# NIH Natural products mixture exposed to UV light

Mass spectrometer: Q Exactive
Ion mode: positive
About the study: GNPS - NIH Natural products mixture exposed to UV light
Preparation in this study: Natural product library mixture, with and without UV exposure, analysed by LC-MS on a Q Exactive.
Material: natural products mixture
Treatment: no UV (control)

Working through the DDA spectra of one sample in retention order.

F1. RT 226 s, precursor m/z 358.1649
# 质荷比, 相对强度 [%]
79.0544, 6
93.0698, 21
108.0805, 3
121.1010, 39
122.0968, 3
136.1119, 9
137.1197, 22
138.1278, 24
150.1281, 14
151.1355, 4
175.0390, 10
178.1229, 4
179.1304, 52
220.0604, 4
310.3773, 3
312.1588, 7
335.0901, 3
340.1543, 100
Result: Ion formula C20H24NO5+; adduct and structure open. Likely class: Coumarins and derivatives.
Fragment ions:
79.0544 = C6H7+
93.0698 = C7H9+
121.1010 = C9H13+
136.1119 = C9H14N+
138.1278 = C9H16N+
150.1281 = C10H16N+
175.0390 = C10H7O3+ (C10H17NO2 lost)
178.1229 = C11H16NO+ (C9H8O4 lost)
179.1304 = C11H17NO+•
312.1588 = C19H22NO3+ (CH2O2 lost)
340.1543 = C20H22NO4+ (H2O lost)

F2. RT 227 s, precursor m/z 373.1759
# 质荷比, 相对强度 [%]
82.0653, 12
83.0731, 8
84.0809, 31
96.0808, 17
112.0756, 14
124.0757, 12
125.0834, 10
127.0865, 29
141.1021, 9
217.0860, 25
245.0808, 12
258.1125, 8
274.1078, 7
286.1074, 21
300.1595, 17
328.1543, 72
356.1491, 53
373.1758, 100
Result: Ion formula C20H25N2O5+; adduct and structure open.
Fragment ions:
82.0653 = C5H8N+
84.0809 = C5H10N+
96.0808 = C6H10N+
112.0756 = C6H10NO+
124.0757 = C7H10NO+
127.0865 = C6H11N2O+
141.1021 = C7H13N2O+
217.0860 = C13H13O3+ (C7H12N2O2 lost)
245.0808 = C14H13O4+ (C6H12N2O lost)
258.1125 = C15H16NO3+ (C5H9NO2 lost)
274.1078 = C15H16NO4+ (C5H9NO lost)
286.1074 = C16H16NO4+ (C4H9NO lost)
300.1595 = C18H22NO3+ (C2H3NO2 lost)
328.1543 = C19H22NO4+ (CH3NO lost)
356.1491 = C20H22NO5+ (NH3 lost)
373.1758 = C20H25N2O5+ precursor

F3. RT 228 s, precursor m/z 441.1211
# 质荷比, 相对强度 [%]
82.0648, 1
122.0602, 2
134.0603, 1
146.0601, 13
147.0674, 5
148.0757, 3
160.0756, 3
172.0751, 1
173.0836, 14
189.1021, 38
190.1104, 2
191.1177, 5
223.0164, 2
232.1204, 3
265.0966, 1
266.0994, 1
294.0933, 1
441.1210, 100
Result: Level 2: C23H21ClN2O5 | [M+H]+ | Cc1cc(=O)oc2cc(OCC(=O)N3CC4CC(C3)c3cccc(=O)n3C4)c(Cl)cc12. Compound class: Alkaloids and derivatives > Lupin alkaloids.
Fragment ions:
122.0602 = C7H8NO+
134.0603 = C8H8NO+
146.0601 = C9H8NO+
147.0674 = C6H12ClN2+
148.0757 = C9H10NO+
160.0756 = C10H10NO+
172.0751 = C11H10NO+
173.0836 = C8H14ClN2+
189.1021 = C11H13N2O+ (*N1CC2CC(C1)c1cccc(=O)n1C2)
191.1177 = C11H15N2O+ (*N1CC2CC(C1)c1cccc(=O)n1C2)
223.0164 = C11H8ClO3+ (*COc1cc2oc(=O)cc(C)c2cc1Cl)
441.1210 = C23H22ClN2O5+ precursor

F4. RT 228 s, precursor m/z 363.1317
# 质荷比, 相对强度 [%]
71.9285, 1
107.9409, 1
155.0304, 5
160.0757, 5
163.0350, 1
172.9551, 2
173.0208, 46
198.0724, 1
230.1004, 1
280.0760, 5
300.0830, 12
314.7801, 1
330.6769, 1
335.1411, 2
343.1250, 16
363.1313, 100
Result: C19H17F3N2O2, [M+H]+: O=C(c1cccc(C(F)(F)F)c1)N1CC2CC(C1)c1cccc(=O)n1C2 or an isomer (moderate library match).
Fragment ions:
160.0757 = C10H10NO+
163.0350 = C10H5F2+
173.0208 = C8H4F3O+ (C11H14N2O lost)
300.0830 = C17H12F2NO2+ (C2H6FN lost)
343.1250 = C19H17F2N2O2+ (HF lost)
363.1313 = C19H18F3N2O2+ precursor

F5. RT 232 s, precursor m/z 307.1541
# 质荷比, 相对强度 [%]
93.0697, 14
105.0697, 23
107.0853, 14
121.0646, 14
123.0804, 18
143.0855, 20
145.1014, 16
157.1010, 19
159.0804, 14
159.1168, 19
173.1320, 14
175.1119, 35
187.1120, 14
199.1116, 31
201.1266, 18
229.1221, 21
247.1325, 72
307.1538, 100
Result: Ion formula C17H23O5+; adduct and structure open.
Fragment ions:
93.0697 = C7H9+
105.0697 = C8H9+
107.0853 = C8H11+
121.0646 = C8H9O+ (C9H14O4 lost)
123.0804 = C8H11O+ (C9H12O4 lost)
143.0855 = C11H11+ (C6H12O5 lost)
145.1014 = C11H13+ (C6H10O5 lost)
157.1010 = C12H13+ (C5H10O5 lost)
159.0804 = C11H11O+ (C6H12O4 lost)
159.1168 = C12H15+ (C5H8O5 lost)
173.1320 = C13H17+ (C4H6O5 lost)
175.1119 = C12H15O+ (C5H8O4 lost)
187.1120 = C13H15O+ (C4H8O4 lost)
199.1116 = C14H15O+ (C3H8O4 lost)
201.1266 = C14H17O+ (C3H6O4 lost)
229.1221 = C15H17O2+ (C2H6O3 lost)
247.1325 = C15H19O3+ (C2H4O2 lost)
307.1538 = C17H23O5+ precursor

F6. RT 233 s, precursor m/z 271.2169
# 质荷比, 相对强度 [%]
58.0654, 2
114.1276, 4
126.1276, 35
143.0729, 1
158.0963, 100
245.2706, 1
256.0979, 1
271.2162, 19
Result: Likely formula C18H26N2 ([M+H]+, ion C18H27N2+).
Chance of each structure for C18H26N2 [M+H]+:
0.09 Cc1ccc2[nH]cc(CCN3C(C)CCCC3C)c2c1
0.03 3-[2-(2,4-diethylazetidin-1-yl)ethyl]-5-methyl-1H-indole, CCC1CC(CC)N1CCc1c[nH]c2ccc(C)cc12
0.88 not listed
Fragment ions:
126.1276 = C8H16N+ (C10H11N lost)
158.0963 = C11H12N+ (C7H15N lost)
271.2162 = C18H27N2+ precursor

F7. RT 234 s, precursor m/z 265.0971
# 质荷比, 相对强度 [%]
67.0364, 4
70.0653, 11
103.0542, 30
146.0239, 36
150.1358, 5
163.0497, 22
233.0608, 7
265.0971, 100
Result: Ion formula C16H13N2O2+; adduct and structure open.
Fragment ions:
103.0542 = C8H7+ (C8H6N2O2 lost)
163.0497 = C8H7N2O2+ (C8H6 lost)
265.0971 = C16H13N2O2+ precursor

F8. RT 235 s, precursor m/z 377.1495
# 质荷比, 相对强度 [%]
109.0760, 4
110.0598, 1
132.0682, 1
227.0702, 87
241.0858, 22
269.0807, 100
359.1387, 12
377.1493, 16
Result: Likely formula C22H20N2O4 ([M+H]+, ion C22H21N2O4+). Likely class: Coumarins and derivatives.
Chance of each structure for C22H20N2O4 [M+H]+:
0.30 Cc1coc2cc3oc(=O)c(CCC(=O)NCc4ccccn4)c(C)c3cc12
0.16 Cc1coc2cc3oc(=O)c(CCC(=O)NCc4ccncc4)c(C)c3cc12
0.15 Cc1coc2cc3oc(=O)c(CCC(=O)NCc4cccnc4)c(C)c3cc12
0.04 Cc1ccnc(NC(=O)CCc2c(C)c3cc4c(C)coc4cc3oc2=O)c1
0.35 not listed
Fragment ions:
109.0760 = C6H9N2+
227.0702 = C14H11O3+ (C8H10N2O lost)
241.0858 = C15H13O3+ (C7H8N2O lost)
269.0807 = C16H13O4+ (C6H8N2 lost)
359.1387 = C22H19N2O3+ (H2O lost)
377.1493 = C22H21N2O4+ precursor

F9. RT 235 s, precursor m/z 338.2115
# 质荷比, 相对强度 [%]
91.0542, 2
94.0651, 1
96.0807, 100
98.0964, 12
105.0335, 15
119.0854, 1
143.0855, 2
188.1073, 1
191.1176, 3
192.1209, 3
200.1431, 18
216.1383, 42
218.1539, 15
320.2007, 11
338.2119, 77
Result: Neutral formula C22H27NO2 ([M+H]+); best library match lobeline, SMILES CN1C(CC(=O)c2ccccc2)CCCC1CC(O)c1ccccc1. Compound class: Organic oxygen compounds > Organooxygen compounds.
Fragment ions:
91.0542 = C7H7+ benzyl/tropylium
94.0651 = C6H8N+
96.0807 = C6H10N+
98.0964 = C6H12N+
105.0335 = C7H5O+ benzoyl
143.0855 = C11H11+ (C11H17NO2 lost)
188.1073 = C12H14NO+ (C10H14O lost)
200.1431 = C14H18N+ (C8H10O2 lost)
216.1383 = C14H18NO+ (C8H10O lost)
218.1539 = C14H20NO+ (C8H8O lost)
320.2007 = C22H26NO+ (H2O lost)
338.2119 = C22H28NO2+ precursor

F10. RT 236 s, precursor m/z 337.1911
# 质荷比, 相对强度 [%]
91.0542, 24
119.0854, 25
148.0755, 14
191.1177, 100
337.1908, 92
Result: Ion formula C21H25N2O2+; adduct and structure open. Likely class: Lupin alkaloids.
Fragment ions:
91.0542 = C7H7+
119.0854 = C9H11+
148.0755 = C9H10NO+ (C12H15NO lost)
191.1177 = C11H15N2O+ (C10H10O lost)
337.1908 = C21H25N2O2+ precursor

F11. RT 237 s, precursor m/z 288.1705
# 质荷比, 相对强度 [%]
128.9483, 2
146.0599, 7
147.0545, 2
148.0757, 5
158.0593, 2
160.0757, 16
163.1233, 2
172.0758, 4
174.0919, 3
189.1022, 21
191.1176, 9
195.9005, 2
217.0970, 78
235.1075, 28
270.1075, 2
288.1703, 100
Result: Ion formula C16H22N3O2+; adduct and structure open. Likely class: Lupin alkaloids.
Fragment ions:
146.0599 = C9H8NO+ (C7H14N2O lost)
148.0757 = C9H10NO+ (C7H12N2O lost)
160.0757 = C10H10NO+ (C6H12N2O lost)
172.0758 = C11H10NO+ (C5H12N2O lost)
174.0919 = C11H12NO+ (C5H10N2O lost)
189.1022 = C11H13N2O+ (C5H9NO lost)
191.1176 = C11H15N2O+ (C5H7NO lost)
217.0970 = C12H13N2O2+ (C4H9N lost)
288.1703 = C16H22N3O2+ precursor

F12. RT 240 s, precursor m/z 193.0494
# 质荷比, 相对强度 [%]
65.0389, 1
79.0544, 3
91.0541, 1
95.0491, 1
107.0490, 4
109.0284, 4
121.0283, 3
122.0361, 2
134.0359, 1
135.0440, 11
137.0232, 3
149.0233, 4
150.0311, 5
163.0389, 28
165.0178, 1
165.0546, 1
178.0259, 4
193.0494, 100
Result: Ion formula C10H9O4+; adduct and structure open.
Fragment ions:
79.0544 = C6H7+ (C4H2O4 lost)
107.0490 = C7H7O+ (C3H2O3 lost)
109.0284 = C6H5O2+ (C4H4O2 lost)
121.0283 = C7H5O2+ (C3H4O2 lost)
135.0440 = C8H7O2+ (C2H2O2 lost)
137.0232 = C7H5O3+ (C3H4O lost)
149.0233 = C8H5O3+ (C2H4O lost)
150.0311 = C8H6O3+•
163.0389 = C9H7O3+ (CH2O lost)
178.0259 = C9H6O4+•
193.0494 = C10H9O4+ precursor

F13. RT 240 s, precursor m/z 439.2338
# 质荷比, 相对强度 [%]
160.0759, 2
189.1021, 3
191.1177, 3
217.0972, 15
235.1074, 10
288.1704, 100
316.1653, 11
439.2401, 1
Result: Level 3: C24H30N4O4 | [M+H]+ | COc1cccc(NC(=O)C(NC(=O)N2CC3CC(C2)c2cccc(=O)n2C3)C(C)C)c1 or isomer Ambiguous: COc1ccc(NC(=O)C(NC(=O)N2CC3CC(C2)c2cccc(=O)n2C3)C(C)C)cc1 fits too.
Fragment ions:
160.0759 = C10H10NO+
189.1021 = C11H13N2O+
191.1177 = C11H15N2O+
217.0972 = C12H13N2O2+
235.1074 = C12H15N2O3+
288.1704 = C16H22N3O2+ (C8H9NO2 lost)
316.1653 = C17H22N3O3+ (C7H9NO lost)

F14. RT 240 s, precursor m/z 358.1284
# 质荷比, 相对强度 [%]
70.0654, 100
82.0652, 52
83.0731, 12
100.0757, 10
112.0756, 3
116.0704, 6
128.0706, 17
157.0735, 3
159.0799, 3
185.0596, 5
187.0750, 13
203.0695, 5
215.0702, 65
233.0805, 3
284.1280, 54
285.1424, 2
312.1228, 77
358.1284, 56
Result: O=C(O)C1CCCN1C(=O)COc1ccc2c3c(c(=O)oc2c1)CCC3; C19H19NO6, [M+H]+. No standard was run.
Chance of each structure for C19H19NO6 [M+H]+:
0.96 O=C(O)C1CCCN1C(=O)COc1ccc2c3c(c(=O)oc2c1)CCC3
0.04 not listed
Fragment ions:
70.0654 = C4H8N+ pyrrolinium (proline/pyrrolidine immonium)
82.0652 = C5H8N+
100.0757 = C5H10NO+
116.0704 = C5H10NO2+ (*N1CCCC1C(=O)O)
128.0706 = C6H10NO2+
185.0596 = C12H9O2+ (*c1ccc2c3c(c(=O)oc2c1)CCC3)
187.0750 = C12H11O2+ (*c1ccc2c3c(c(=O)oc2c1)CCC3)
203.0695 = C12H11O3+ (*Oc1ccc2c3c(c(=O)oc2c1)CCC3)
215.0702 = C13H11O3+ (*COc1ccc2c3c(c(=O)oc2c1)CCC3)
284.1280 = C17H18NO3+ (C2H2O3 lost)
312.1228 = C18H18NO4+ (CH2O2 lost)
358.1284 = C19H20NO6+ precursor

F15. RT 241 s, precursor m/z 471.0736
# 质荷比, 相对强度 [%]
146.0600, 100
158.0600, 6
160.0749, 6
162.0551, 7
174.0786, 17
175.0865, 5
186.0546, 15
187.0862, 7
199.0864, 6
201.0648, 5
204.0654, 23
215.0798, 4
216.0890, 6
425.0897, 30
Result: Unassigned.

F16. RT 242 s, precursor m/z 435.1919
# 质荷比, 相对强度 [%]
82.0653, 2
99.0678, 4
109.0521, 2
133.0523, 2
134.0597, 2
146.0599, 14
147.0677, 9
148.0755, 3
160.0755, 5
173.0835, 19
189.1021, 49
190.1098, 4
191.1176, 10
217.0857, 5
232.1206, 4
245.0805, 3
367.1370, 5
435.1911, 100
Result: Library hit: CCc1cc(=O)oc2c(C)c(OCC(=O)N3CC4CC(C3)c3cccc(=O)n3C4)ccc12; C25H26N2O5; [M+H]+. The isomer Cc1cc(OCC(=O)N2CC3CC(C2)c2cccc(=O)n2C3)c2c(C)c(C)c(=O)oc2c1 fits about as well.
Fragment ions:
134.0597 = C8H8NO+
146.0599 = C9H8NO+
147.0677 = C9H9NO+•
148.0755 = C9H10NO+
160.0755 = C10H10NO+
173.0835 = C11H11NO+•
189.1021 = C11H13N2O+
191.1176 = C11H15N2O+
217.0857 = C13H13O3+
245.0805 = C14H13O4+ (C11H14N2O lost)
435.1911 = C25H27N2O5+ precursor

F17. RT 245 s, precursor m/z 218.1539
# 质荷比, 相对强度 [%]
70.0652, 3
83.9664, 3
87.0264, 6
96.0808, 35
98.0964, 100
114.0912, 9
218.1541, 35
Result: Likely formula C14H19NO ([M+H]+, ion C14H20NO+).
Chance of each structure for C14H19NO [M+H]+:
0.38 1-phenyl-3-piperidin-1-ylpropan-1-one, O=C(CCN1CCCCC1)c1ccccc1
0.08 2-(1-methylpiperidin-2-yl)-1-phenylethanone, CN1CCCCC1CC(=O)c1ccccc1
0.54 not listed
Fragment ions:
96.0808 = C6H10N+ (C8H10O lost)
98.0964 = C6H12N+ (C8H8O lost)
114.0912 = C6H12NO+ (C8H8 lost)
218.1541 = C14H20NO+ precursor

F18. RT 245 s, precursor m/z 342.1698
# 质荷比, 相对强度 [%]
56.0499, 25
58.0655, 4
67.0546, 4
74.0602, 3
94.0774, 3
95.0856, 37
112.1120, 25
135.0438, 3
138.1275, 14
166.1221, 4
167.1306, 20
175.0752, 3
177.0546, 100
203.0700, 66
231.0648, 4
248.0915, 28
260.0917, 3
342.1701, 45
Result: Ion formula C20H24NO4+; adduct and structure open. Likely class: Coumarins and derivatives.
Fragment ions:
56.0499 = C3H6N+
95.0856 = C7H11+
112.1120 = C7H14N+
138.1275 = C9H16N+
177.0546 = C10H9O3+ (C10H15NO lost)
203.0700 = C12H11O3+ (C8H13NO lost)
248.0915 = C13H14NO4+ (C7H10 lost)
342.1701 = C20H24NO4+ precursor

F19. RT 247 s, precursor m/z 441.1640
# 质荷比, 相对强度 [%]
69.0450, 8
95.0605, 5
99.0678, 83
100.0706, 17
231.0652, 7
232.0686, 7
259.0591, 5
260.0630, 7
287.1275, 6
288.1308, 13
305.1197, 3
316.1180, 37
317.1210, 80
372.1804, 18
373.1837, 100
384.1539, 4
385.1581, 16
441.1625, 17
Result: Unknown.

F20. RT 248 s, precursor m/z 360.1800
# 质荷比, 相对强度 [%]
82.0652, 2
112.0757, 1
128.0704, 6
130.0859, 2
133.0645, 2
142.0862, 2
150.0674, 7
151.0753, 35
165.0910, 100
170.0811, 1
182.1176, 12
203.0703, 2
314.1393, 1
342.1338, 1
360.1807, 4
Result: Formula C20H25NO5, ion [M+H]+. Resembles N-(3,4-Dimethoxyphenethyl)-2-(3,4-dimethoxyphenyl)acetamide (COc1ccc(CCNC(=O)Cc2ccc(OC)c(OC)c2)cc1OC) but not peak for peak; possibly an isomer. Class: Benzene and substituted derivatives.
Fragment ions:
133.0645 = C9H9O+
151.0753 = C9H11O2+
165.0910 = C10H13O2+ (C10H13NO3 lost)
182.1176 = C10H16NO2+ (C10H10O3 lost)
360.1807 = C20H26NO5+ precursor

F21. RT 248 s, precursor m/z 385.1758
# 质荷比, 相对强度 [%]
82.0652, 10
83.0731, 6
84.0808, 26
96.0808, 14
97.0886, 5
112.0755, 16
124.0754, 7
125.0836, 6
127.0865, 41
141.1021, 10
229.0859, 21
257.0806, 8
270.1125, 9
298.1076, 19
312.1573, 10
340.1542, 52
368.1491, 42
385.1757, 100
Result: Ion formula C21H25N2O5+; adduct and structure open. Likely class: Coumarins and derivatives.
Fragment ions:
82.0652 = C5H8N+
84.0808 = C5H10N+
96.0808 = C6H10N+
112.0755 = C6H10NO+
124.0754 = C7H10NO+
127.0865 = C6H11N2O+
141.1021 = C7H13N2O+
229.0859 = C14H13O3+ (C7H12N2O2 lost)
257.0806 = C15H13O4+ (C6H12N2O lost)
270.1125 = C16H16NO3+ (C5H9NO2 lost)
298.1076 = C17H16NO4+ (C4H9NO lost)
340.1542 = C20H22NO4+ (CH3NO lost)
368.1491 = C21H22NO5+ (NH3 lost)
385.1757 = C21H25N2O5+ precursor

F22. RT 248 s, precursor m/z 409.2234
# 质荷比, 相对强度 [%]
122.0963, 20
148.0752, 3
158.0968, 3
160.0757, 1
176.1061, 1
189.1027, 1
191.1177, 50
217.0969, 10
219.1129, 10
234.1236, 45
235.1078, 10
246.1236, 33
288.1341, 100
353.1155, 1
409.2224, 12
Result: Likely formula C23H28N4O3 ([M+H]+, ion C23H29N4O3+). Likely class: Lupin alkaloids.
Chance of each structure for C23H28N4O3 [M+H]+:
0.06 Cc1ccc(NC(=O)CCNC(=O)N2CC3CC(C2)c2cccc(=O)n2C3)c(C)c1
0.04 Cc1ccc(C)c(NC(=O)CCNC(=O)N2CC3CC(C2)c2cccc(=O)n2C3)c1
0.90 not listed
Fragment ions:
122.0963 = C8H12N+
191.1177 = C11H15N2O+
217.0969 = C12H13N2O2+ (C11H16N2O lost)
219.1129 = C12H15N2O2+ (C11H14N2O lost)
234.1236 = C12H16N3O2+ (C11H13NO lost)
235.1078 = C12H15N2O3+ (C11H14N2 lost)
246.1236 = C13H16N3O2+ (C10H13NO lost)
288.1341 = C15H18N3O3+ (C8H11N lost)
409.2224 = C23H29N4O3+ precursor

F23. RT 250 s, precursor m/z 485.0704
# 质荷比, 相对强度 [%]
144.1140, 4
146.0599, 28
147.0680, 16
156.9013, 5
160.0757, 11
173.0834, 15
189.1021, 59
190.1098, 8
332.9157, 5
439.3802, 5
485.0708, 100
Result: Level 3: C23H21BrN2O5 | [M+H]+ | Cc1c(Br)c(=O)oc2cc(OCC(=O)N3CC4CC(C3)c3cccc(=O)n3C4)ccc12 or isomer.
Fragment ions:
146.0599 = C9H8NO+
147.0680 = C9H9NO+•
160.0757 = C10H10NO+
173.0834 = C11H11NO+•
189.1021 = C11H13N2O+
190.1098 = C11H14N2O+•
485.0708 = C23H22BrN2O5+ precursor

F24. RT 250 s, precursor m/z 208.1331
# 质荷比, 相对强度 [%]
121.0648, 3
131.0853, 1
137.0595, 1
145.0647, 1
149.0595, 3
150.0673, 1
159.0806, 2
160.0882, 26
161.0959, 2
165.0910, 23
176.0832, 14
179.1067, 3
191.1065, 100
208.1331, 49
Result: Ion formula C12H18NO2+; adduct and structure open. Likely class: Tetrahydroisoquinolines.
Fragment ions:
160.0882 = C11H12O+•
165.0910 = C10H13O2+ (C2H5N lost)
176.0832 = C11H12O2+•
191.1065 = C12H15O2+ (NH3 lost)
208.1331 = C12H18NO2+ precursor

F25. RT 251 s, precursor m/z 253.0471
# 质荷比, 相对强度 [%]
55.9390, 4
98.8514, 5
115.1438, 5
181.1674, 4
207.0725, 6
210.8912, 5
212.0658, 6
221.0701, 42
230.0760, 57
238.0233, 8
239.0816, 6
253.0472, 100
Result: No annotation.

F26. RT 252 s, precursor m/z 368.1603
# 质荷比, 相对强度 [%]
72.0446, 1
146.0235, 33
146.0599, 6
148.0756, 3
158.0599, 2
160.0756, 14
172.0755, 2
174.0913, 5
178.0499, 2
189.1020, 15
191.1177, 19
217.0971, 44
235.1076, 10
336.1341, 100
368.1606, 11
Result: C20H21N3O4, [M+H]+: COC(=O)c1ccccc1NC(=O)N1CC2CC(C1)c1cccc(=O)n1C2 or an isomer (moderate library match). Alternative with the same formula: COC(=O)c1cccc(NC(=O)N2CC3CC(C2)c2cccc(=O)n2C3)c1. Belongs to Alkaloids and derivatives / Lupin alkaloids.
Fragment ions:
146.0599 = C9H8NO+
148.0756 = C9H10NO+
158.0599 = C10H8NO+
160.0756 = C10H10NO+
172.0755 = C11H10NO+ (C9H12N2O3 lost)
174.0913 = C11H12NO+ (C9H10N2O3 lost)
189.1020 = C11H13N2O+ (C9H9NO3 lost)
191.1177 = C11H15N2O+ (C9H7NO3 lost)
217.0971 = C12H13N2O2+ (C8H9NO2 lost)
235.1076 = C12H15N2O3+ (C8H7NO lost)
336.1341 = C19H18N3O3+ (CH4O lost)
368.1606 = C20H22N3O4+ precursor

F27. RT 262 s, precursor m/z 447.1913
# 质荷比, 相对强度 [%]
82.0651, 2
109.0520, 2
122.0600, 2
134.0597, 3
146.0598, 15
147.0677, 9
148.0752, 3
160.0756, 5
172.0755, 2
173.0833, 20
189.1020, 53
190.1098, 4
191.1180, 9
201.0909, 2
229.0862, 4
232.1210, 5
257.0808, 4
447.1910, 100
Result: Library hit: Cc1c(OCC(=O)N2CC3CC(C2)c2cccc(=O)n2C3)ccc2c3c(c(=O)oc12)CCC3; C26H26N2O5; [M+H]+. Alternative with the same formula: O=C(COc1ccc2c3c(c(=O)oc2c1)CCCC3)N1CC2CC(C1)c1cccc(=O)n1C2. Class: Alkaloids and derivatives / Lupin alkaloids.
Fragment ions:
122.0600 = C7H8NO+
134.0597 = C8H8NO+
146.0598 = C9H8NO+
147.0677 = C9H9NO+•
148.0752 = C9H10NO+
160.0756 = C10H10NO+
172.0755 = C11H10NO+
173.0833 = C11H11NO+•
189.1020 = C11H13N2O+
191.1180 = C11H15N2O+
201.0909 = C13H13O2+
229.0862 = C14H13O3+
257.0808 = C15H13O4+ (C11H14N2O lost)
447.1910 = C26H27N2O5+ precursor

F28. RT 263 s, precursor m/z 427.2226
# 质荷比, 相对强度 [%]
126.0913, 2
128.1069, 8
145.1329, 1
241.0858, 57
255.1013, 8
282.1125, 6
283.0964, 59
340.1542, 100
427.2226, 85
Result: Likely formula C24H30N2O5 ([M+H]+, ion C24H31N2O5+). Likely class: Coumarins and derivatives.
Chance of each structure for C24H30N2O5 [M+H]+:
0.12 Cc1oc2cc3oc(=O)c(CCC(=O)NCCCN4CCOCC4)c(C)c3cc2c1C
0.08 Cc1coc2c(C)c3oc(=O)c(CCC(=O)NCCCN4CCOCC4)c(C)c3cc12
0.80 not listed
Fragment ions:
128.1069 = C7H14NO+
241.0858 = C15H13O3+ (C9H18N2O2 lost)
255.1013 = C16H15O3+ (C8H16N2O2 lost)
282.1125 = C17H16NO3+ (C7H15NO2 lost)
283.0964 = C17H15O4+ (C7H16N2O lost)
340.1542 = C20H22NO4+ (C4H9NO lost)
427.2226 = C24H31N2O5+ precursor

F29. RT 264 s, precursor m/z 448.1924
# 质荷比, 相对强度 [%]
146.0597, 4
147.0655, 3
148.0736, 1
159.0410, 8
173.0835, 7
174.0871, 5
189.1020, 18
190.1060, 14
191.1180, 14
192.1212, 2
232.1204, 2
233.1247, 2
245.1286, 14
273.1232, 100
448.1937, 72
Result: Unknown.
